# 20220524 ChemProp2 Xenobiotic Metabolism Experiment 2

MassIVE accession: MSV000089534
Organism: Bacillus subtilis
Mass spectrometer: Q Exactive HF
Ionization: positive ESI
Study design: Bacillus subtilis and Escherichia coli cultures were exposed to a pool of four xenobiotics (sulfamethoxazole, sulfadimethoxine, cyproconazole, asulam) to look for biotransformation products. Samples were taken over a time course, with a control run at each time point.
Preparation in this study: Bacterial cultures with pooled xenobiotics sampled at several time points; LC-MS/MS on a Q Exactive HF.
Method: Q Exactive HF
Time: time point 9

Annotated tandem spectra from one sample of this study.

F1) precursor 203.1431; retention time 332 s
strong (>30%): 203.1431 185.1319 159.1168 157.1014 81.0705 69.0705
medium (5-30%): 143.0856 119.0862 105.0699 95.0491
Composition C14H19O+; not identified further. Confidence 1.00.
Peak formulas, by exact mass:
- 203.1431 = precursor
- 185.1319 = C14H17+ (H2O lost)
- 159.1168 = C12H15+ (C2H4O lost)
- 157.1014 = C12H13+ (C2H6O lost)
- 143.0856 = C11H11+ (C3H8O lost)
- 119.0862 = C9H11+ (C5H8O lost)
- 105.0699 = C8H9+ (C6H10O lost)
- 95.0491 = C6H7O+
- 81.0705 = C6H9+
- 69.0705 = C5H9+

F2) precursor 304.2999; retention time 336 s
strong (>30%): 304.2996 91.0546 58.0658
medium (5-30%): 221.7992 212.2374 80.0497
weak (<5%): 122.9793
[M]+ of C21H38N: Benzododecinium, CCCCCCCCCCCC[N+](C)(C)Cc1ccccc1, or an isomer much like it. Likely class: Benzene and substituted derivatives. Confidence 0.96.
Structure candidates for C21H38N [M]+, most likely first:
- 96% Benzododecinium, CCCCCCCCCCCC[N+](C)(C)Cc1ccccc1
- 4% something else
Peak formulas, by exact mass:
- 304.2996 = precursor
- 212.2374 = C14H30N+ (C7H8 lost)
- 91.0546 = C7H7+
- 80.0497 = C5H6N+
- 58.0658 = C3H8N+

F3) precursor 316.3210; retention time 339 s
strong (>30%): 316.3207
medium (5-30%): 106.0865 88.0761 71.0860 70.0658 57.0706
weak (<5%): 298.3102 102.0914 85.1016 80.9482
Composition C19H42NO2+; not identified further. Confidence 1.00.
Peak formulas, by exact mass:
- 316.3207 = precursor
- 298.3102 = C19H40NO+ (H2O lost)
- 85.1016 = C6H13+
- 71.0860 = C5H11+
- 57.0706 = C4H9+

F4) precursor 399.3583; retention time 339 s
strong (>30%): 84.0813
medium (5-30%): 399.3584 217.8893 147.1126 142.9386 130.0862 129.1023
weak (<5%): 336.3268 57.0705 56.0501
[M+H]+ of C23H46N2O3: 5-amino-2-(octadecanoylamino)pentanoic acid, CCCCCCCCCCCCCCCCCC(=O)NC(CCCN)C(=O)O, or an isomer much like it. Likely class: Carboxylic acids and derivatives. Confidence 0.91.
Peak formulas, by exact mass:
- 399.3584 = precursor
- 147.1126 = C6H15N2O2+
- 130.0862 = C6H12NO2+
- 129.1023 = C6H13N2O+
- 84.0813 = C5H10N+

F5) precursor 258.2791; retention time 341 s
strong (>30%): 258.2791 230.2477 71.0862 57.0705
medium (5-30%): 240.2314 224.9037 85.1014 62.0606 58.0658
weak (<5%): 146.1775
C16H36NO+; most likely C16H35NO as [M+H]+. No structure assigned. Confidence 0.94.
Peak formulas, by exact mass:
- 258.2791 = precursor
- 230.2477 = C14H32NO+ (C2H4 lost)
- 85.1014 = C6H13+
- 71.0862 = C5H11+
- 62.0606 = C2H8NO+
- 58.0658 = C3H8N+
- 57.0705 = C4H9+

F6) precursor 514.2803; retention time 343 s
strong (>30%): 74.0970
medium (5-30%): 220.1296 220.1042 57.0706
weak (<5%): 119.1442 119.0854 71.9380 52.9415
No annotation.

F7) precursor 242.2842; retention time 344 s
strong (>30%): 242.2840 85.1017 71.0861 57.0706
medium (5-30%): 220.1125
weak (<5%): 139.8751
Composition C16H36N+; not identified further. Likely class: Organonitrogen compounds. Confidence 1.00.
Peak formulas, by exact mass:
- 242.2840 = precursor
- 85.1017 = C6H13+
- 71.0861 = C5H11+
- 57.0706 = C4H9+

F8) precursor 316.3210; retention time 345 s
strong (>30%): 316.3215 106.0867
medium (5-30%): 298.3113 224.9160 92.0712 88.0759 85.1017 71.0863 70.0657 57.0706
Composition C19H42NO2+; not identified further. Confidence 1.00.
Peak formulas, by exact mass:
- 316.3215 = precursor
- 298.3113 = C19H40NO+ (H2O lost)
- 85.1017 = C6H13+
- 71.0863 = C5H11+
- 57.0706 = C4H9+

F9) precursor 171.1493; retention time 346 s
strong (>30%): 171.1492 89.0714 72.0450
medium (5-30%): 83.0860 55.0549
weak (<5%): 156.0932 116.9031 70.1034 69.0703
C9H19N2O+; most likely C9H18N2O as [M+H]+. No structure assigned. Confidence 0.90.
Structure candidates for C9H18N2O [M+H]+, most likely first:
- 28% 3-Cyclohexyl-1,1-dimethylurea, CN(C)C(=O)NC1CCCCC1
- 72% something else
Peak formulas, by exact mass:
- 171.1492 = precursor
- 89.0714 = C3H9N2O+ (C6H10 lost)
- 83.0860 = C6H11+ (C3H8N2O lost)
- 72.0450 = C3H6NO+ (C6H13N lost)
- 55.0549 = C4H7+

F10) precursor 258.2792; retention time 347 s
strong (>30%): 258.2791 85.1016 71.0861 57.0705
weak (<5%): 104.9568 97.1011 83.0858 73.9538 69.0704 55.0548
Composition C16H36NO+; not identified further. Confidence 1.00.
Peak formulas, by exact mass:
- 258.2791 = precursor
- 85.1016 = C6H13+
- 71.0861 = C5H11+
- 57.0705 = C4H9+

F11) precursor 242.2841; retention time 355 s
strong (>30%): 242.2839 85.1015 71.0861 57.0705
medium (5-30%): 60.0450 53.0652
Composition C16H36N+; not identified further. Likely class: Organonitrogen compounds. Confidence 1.00.
Peak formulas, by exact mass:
- 242.2839 = precursor
- 85.1015 = C6H13+
- 71.0861 = C5H11+
- 57.0705 = C4H9+

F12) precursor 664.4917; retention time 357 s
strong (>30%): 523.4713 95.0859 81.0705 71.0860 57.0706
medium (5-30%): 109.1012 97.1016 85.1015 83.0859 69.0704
Level 3: PE 30:0 | C35H70NO8P | [M+H]+.
Peak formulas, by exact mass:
- 523.4713 = C33H63O4+
- 109.1012 = C8H13+
- 97.1016 = C7H13+
- 95.0859 = C7H11+
- 85.1015 = C6H13+
- 83.0859 = C6H11+
- 81.0705 = C6H9+
- 71.0860 = C5H11+
- 69.0704 = C5H9+
- 57.0706 = C4H9+

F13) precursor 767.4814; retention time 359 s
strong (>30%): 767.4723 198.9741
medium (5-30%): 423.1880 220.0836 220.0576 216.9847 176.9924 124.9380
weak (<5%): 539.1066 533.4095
Unassigned.

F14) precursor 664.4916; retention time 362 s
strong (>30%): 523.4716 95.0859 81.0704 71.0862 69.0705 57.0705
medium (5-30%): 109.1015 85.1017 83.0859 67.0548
Fragments are those of a phosphatidylethanolamine. Mass fits PE 30:0, C35H70NO8P, as [M+H]+.
Peak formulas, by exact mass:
- 523.4716 = C33H63O4+
- 109.1015 = C8H13+
- 95.0859 = C7H11+
- 85.1017 = C6H13+
- 83.0859 = C6H11+
- 81.0704 = C6H9+
- 71.0862 = C5H11+
- 69.0705 = C5H9+
- 67.0548 = C5H7+
- 57.0705 = C4H9+

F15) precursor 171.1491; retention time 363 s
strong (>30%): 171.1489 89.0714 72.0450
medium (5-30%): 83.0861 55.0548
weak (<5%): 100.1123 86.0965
C9H19N2O+; most likely C9H18N2O as [M+H]+. No structure assigned. Confidence 0.90.
Structure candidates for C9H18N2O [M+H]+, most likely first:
- 28% 3-Cyclohexyl-1,1-dimethylurea, CN(C)C(=O)NC1CCCCC1
- 72% something else
Peak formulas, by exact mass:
- 171.1489 = precursor
- 100.1123 = C6H14N+ (C3H5NO lost)
- 89.0714 = C3H9N2O+ (C6H10 lost)
- 83.0861 = C6H11+ (C3H8N2O lost)
- 72.0450 = C3H6NO+ (C6H13N lost)
- 55.0548 = C4H7+

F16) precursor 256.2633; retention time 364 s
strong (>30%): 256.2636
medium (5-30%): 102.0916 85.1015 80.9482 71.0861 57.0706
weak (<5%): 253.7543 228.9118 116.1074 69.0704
C16H34NO+; most likely C16H33NO as [M+H]+. No structure assigned. Confidence 0.92.
Structure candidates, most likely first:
- 15% Palmitamide, CCCCCCCCCCCCCCCC(N)=O as [M+H]+
- 4% Lauryldiethanolamine, CCCCCCCCCCCCN(CCO)CCO as [M+H-H2O]+
- 81% something else
Peak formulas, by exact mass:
- 256.2636 = precursor
- 116.1074 = C6H14NO+
- 102.0916 = C5H12NO+
- 85.1015 = C6H13+
- 71.0861 = C5H11+
- 69.0704 = C5H9+
- 57.0706 = C4H9+

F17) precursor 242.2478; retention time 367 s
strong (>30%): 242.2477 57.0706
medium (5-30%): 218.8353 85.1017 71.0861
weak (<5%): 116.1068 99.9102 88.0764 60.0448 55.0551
Composition C15H32NO+; not identified further. Confidence 1.00.
Peak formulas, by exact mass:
- 242.2477 = precursor
- 85.1017 = C6H13+
- 71.0861 = C5H11+
- 60.0448 = C2H6NO+
- 57.0706 = C4H9+

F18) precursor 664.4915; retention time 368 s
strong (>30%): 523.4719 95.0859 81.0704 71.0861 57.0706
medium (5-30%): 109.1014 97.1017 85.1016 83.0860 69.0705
Fragments are those of a phosphatidylethanolamine. Mass fits PE 30:0, C35H70NO8P, as [M+H]+.
Peak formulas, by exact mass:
- 523.4719 = C33H63O4+
- 109.1014 = C8H13+
- 97.1017 = C7H13+
- 95.0859 = C7H11+
- 85.1016 = C6H13+
- 83.0860 = C6H11+
- 81.0704 = C6H9+
- 71.0861 = C5H11+
- 69.0705 = C5H9+
- 57.0706 = C4H9+

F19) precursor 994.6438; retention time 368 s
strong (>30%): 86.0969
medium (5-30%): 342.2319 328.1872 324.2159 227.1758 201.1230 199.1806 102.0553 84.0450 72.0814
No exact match. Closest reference: Surfactin A, CC(C)CCCCCCCC1CC(=O)NC(CCC(=O)O)C(=O)NC(CC(C)C)C(=O)NC(CC(C)C)C(=O)NC(C(C)C)C(=O)NC(CC(=O)O)C(=O)NC(CC(C)C)C(=O)NC(CC(C)C)C(=O)O1 ([M+H]+ 1008.6591), shifted by -14.0157 (-CH2). So [M+H]+ of C50H87N7O13. Likely change: one CH2 fewer (demethylated form or lower homolog). Treat the relationship as a lead only.
Peak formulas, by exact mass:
- 328.1872 = C15H26N3O5+
- 324.2159 = C16H28N4O3+•
- 227.1758 = C12H23N2O2+
- 201.1230 = C9H17N2O3+
- 199.1806 = C11H23N2O+
- 102.0553 = C4H8NO2+
- 86.0969 = C5H12N+
- 84.0450 = C4H6NO+
- 72.0814 = C4H10N+

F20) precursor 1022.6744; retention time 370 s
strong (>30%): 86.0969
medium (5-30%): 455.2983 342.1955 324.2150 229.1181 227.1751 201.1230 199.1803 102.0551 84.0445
C52H92N7O13+; most likely C52H91N7O13 as [M+H]+. No structure assigned. Likely class: Peptidomimetics. Confidence 0.97.
Peak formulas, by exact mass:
- 455.2983 = C21H39N6O5+
- 324.2150 = C14H26N7O2+
- 229.1181 = C10H17N2O4+
- 227.1751 = C12H23N2O2+
- 201.1230 = C9H17N2O3+
- 199.1803 = C11H23N2O+
- 102.0551 = C4H8NO2+
- 86.0969 = C5H12N+
- 84.0445 = C4H6NO+

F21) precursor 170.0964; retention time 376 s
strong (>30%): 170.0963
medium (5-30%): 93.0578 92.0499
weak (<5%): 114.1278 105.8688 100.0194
Composition C12H12N+; not identified further. Likely class: Benzene and substituted derivatives. Confidence 1.00.
Peak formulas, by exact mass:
- 170.0963 = precursor
- 93.0578 = C6H7N+•
- 92.0499 = C6H6N+ (C6H6 lost)

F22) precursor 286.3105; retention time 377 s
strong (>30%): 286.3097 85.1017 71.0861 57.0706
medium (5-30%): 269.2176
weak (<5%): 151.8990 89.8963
Composition C18H40NO+; not identified further. Confidence 1.00.
Peak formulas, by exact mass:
- 286.3097 = precursor
- 85.1017 = C6H13+
- 71.0861 = C5H11+
- 57.0706 = C4H9+

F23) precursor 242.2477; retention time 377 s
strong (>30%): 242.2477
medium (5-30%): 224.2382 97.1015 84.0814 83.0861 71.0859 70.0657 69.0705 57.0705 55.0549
C15H32NO+; most likely C15H31NO as [M+H]+. No structure assigned. Confidence 0.93.
Peak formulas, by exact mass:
- 242.2477 = precursor
- 224.2382 = C15H30N+ (H2O lost)
- 97.1015 = C7H13+
- 84.0814 = C5H10N+
- 83.0861 = C6H11+
- 71.0859 = C5H11+
- 70.0657 = C4H8N+
- 69.0705 = C5H9+
- 57.0705 = C4H9+
- 55.0549 = C4H7+

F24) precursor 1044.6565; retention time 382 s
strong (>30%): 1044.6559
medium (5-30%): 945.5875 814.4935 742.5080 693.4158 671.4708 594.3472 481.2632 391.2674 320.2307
C52H91N7NaO13+; most likely C52H91N7O13 as [M+Na]+. No structure assigned. Likely class: Peptidomimetics. Confidence 0.99.
Structure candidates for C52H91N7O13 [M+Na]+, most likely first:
- 30% CC(C)CCCCCCCCCC1CC(=O)NC(CCC(=O)O)C(=O)NC(CC(C)C)C(=O)NC(CC(C)C)C(=O)NC(C(C)C)C(=O)NC(CC(=O)O)C(=O)NC(CC(C)C)C(=O)NC(C(C)C)C(=O)O1
- 11% CCC(C)CCCCCCCCC1CC(=O)NC(CCC(=O)O)C(=O)NC(CC(C)C)C(=O)NC(CC(C)C)C(=O)NC(C(C)C)C(=O)NC(CC(=O)O)C(=O)NC(CC(C)C)C(=O)NC(C(C)C)C(=O)O1
- 59% something else
Peak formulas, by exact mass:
- 1044.6559 = precursor
- 945.5875 = C47H82N6NaO12+ (C5H9NO lost)
- 320.2307 = C16H31N3NaO2+

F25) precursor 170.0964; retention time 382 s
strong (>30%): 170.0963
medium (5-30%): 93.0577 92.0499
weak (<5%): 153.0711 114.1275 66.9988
Composition C12H12N+; not identified further. Likely class: Benzene and substituted derivatives. Confidence 1.00.
Peak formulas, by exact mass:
- 170.0963 = precursor
- 93.0577 = C6H7N+•
- 92.0499 = C6H6N+ (C6H6 lost)

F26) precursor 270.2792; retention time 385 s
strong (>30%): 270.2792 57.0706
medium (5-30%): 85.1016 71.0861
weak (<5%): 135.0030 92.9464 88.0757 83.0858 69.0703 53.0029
Composition C17H36NO+; not identified further. Confidence 1.00.
Peak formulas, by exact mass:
- 270.2792 = precursor
- 85.1016 = C6H13+
- 71.0861 = C5H11+
- 57.0706 = C4H9+

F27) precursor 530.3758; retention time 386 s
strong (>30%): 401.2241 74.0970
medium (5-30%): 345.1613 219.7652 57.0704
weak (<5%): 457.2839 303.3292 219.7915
Unassigned.

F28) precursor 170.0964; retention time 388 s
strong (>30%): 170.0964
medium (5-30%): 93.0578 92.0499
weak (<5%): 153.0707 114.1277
Composition C12H12N+; not identified further. Likely class: Benzene and substituted derivatives. Confidence 1.00.
Peak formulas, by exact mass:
- 170.0964 = precursor
- 153.0707 = C12H9+ (NH3 lost)
- 93.0578 = C6H7N+•
- 92.0499 = C6H6N+ (C6H6 lost)

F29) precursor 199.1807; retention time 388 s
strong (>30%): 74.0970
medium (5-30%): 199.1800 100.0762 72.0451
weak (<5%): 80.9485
Composition C11H23N2O+; not identified further. Likely class: Organic carbonic acids and derivatives. May be an in-source fragment. Confidence 1.00.
Peak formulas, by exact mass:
- 199.1800 = precursor
- 100.0762 = C5H10NO+ (C6H13N lost)
- 74.0970 = C4H12N+
- 72.0451 = C3H6NO+

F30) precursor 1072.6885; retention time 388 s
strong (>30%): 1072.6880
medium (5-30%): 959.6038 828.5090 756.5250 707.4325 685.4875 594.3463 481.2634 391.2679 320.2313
[M+Na]+ of C54H95N7O13: Surfactin D, CC(C)CCCCCCCCCCC1CC(=O)NC(CCC(=O)O)C(=O)NC(CC(C)C)C(=O)NC(CC(C)C)C(=O)NC(C(C)C)C(=O)NC(CC(=O)O)C(=O)NC(CC(C)C)C(=O)NC(CC(C)C)C(=O)O1, or an isomer much like it. Likely class: Peptidomimetics. Confidence 0.92.
Structure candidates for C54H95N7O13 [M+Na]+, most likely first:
- 35% Surfactin D, CC(C)CCCCCCCCCCC1CC(=O)NC(CCC(=O)O)C(=O)NC(CC(C)C)C(=O)NC(CC(C)C)C(=O)NC(C(C)C)C(=O)NC(CC(=O)O)C(=O)NC(CC(C)C)C(=O)NC(CC(C)C)C(=O)O1
- 9% CCC(C)CCCCCCCCC1CC(=O)NC(CCC(=O)OC)C(=O)NC(CC(C)C)C(=O)NC(CC(C)C)C(=O)NC(C(C)C)C(=O)NC(CC(=O)O)C(=O)NC(CC(C)C)C(=O)NC(CC(C)C)C(=O)O1
- 7% CCCC1NC(=O)C(CCC(=O)O)NC(=O)CC(CCCCCCCCCCCC(C)C)OC(=O)C(C(C)C)NC(=O)C(CC(C)C)NC(=O)C(CC(=O)O)NC(=O)C(CC(C)C)NC(=O)C(CC(C)C)NC1=O
- 4% CCC(C)C1NC(=O)C(CC(C)C)NC(=O)C(CC(=O)O)NC(=O)C(C(C)C)NC(=O)C(CC(C)C)NC(=O)C(CC(C)C)NC(=O)C(CCC(=O)O)NC(=O)CC(CCCCCCCCCCC(C)C)OC1=O (in silico)
- 4% CCC(C)CCCCCCCCC1CC(=O)NC(CCC(=O)OC)C(=O)NC(CC(C)C)C(=O)NC(CC(C)C)C(=O)NC(C(C)C)C(=O)NC(CC(=O)O)C(=O)NC(CC(C)C)C(=O)NC(C(C)CC)C(=O)O1
- 41% something else
Peak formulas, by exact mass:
- 1072.6880 = precursor
- 959.6038 = C48H84N6NaO12+
- 320.2313 = C16H31N3NaO2+

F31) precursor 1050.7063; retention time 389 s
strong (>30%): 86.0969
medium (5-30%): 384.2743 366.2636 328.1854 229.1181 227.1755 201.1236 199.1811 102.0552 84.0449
C54H96N7O13+; most likely C54H95N7O13 as [M+H]+. No structure assigned. Likely class: Peptidomimetics. Confidence 0.94.
Structure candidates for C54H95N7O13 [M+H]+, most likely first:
- 15% Surfactin D, CC(C)CCCCCCCCCCC1CC(=O)NC(CCC(=O)O)C(=O)NC(CC(C)C)C(=O)NC(CC(C)C)C(=O)NC(C(C)C)C(=O)NC(CC(=O)O)C(=O)NC(CC(C)C)C(=O)NC(CC(C)C)C(=O)O1
- 14% CCCCCCCCCCCCCC1CC(=O)NC(CCC(=O)O)C(=O)NC(CC(C)C)C(=O)NC(CC(C)C)C(=O)NC(C(C)C)C(=O)NC(CC(=O)O)C(=O)NC(CC(C)C)C(=O)NC(CC(C)C)C(=O)O1 (in silico)
- 4% CCC(C)C1NC(=O)C(CC(C)C)NC(=O)C(CC(=O)O)NC(=O)C(C(C)C)NC(=O)C(CC(C)C)NC(=O)C(CC(C)C)NC(=O)C(CCC(=O)O)NC(=O)CC(CCCCCCCCCCC(C)C)OC1=O (in silico)
- 67% something else
Peak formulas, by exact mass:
- 384.2743 = C21H38NO5+
- 366.2636 = C21H36NO4+
- 328.1854 = C13H24N6O4+•
- 229.1181 = C10H17N2O4+
- 227.1755 = C12H23N2O2+
- 201.1236 = C9H17N2O3+
- 199.1811 = C11H23N2O+
- 102.0552 = C4H8NO2+
- 86.0969 = C5H12N+
- 84.0449 = C4H6NO+

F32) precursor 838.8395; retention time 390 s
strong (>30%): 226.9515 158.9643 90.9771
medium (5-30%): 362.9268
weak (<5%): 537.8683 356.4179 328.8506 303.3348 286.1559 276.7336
Unknown.

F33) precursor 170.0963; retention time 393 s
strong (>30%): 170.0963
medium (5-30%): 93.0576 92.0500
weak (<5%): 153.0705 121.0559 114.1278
Composition C12H12N+; not identified further. Likely class: Benzene and substituted derivatives. Confidence 1.00.
Peak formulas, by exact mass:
- 170.0963 = precursor
- 153.0705 = C12H9+ (NH3 lost)
- 93.0576 = C6H7N+•
- 92.0500 = C6H6N+ (C6H6 lost)

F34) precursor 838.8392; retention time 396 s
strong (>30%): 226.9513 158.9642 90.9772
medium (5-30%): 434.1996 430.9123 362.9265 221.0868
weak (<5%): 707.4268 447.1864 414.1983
No confident match or formula.

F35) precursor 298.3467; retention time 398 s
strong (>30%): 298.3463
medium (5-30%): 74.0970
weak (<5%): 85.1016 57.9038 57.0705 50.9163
Composition C20H44N+; not identified further. Likely class: Organonitrogen compounds. Confidence 1.00.
Peak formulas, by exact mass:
- 298.3463 = precursor
- 85.1016 = C6H13+
- 74.0970 = C4H12N+
- 57.0705 = C4H9+

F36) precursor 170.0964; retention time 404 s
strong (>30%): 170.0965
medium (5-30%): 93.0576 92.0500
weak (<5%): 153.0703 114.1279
Composition C12H12N+; not identified further. Likely class: Benzene and substituted derivatives. Confidence 1.00.
Peak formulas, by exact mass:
- 170.0965 = precursor
- 153.0703 = C12H9+ (NH3 lost)
- 93.0576 = C6H7N+•
- 92.0500 = C6H6N+ (C6H6 lost)

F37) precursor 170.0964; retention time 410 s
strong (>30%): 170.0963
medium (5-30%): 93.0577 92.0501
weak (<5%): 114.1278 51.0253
Composition C12H12N+; not identified further. Likely class: Benzene and substituted derivatives. Confidence 1.00.
Peak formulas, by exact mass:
- 170.0963 = precursor
- 93.0577 = C6H7N+•
- 92.0501 = C6H6N+ (C6H6 lost)

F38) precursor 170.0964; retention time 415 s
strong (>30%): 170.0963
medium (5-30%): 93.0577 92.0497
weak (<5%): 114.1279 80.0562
Composition C12H12N+; not identified further. Likely class: Benzene and substituted derivatives. Confidence 1.00.
Peak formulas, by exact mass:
- 170.0963 = precursor
- 93.0577 = C6H7N+•
- 92.0497 = C6H6N+ (C6H6 lost)
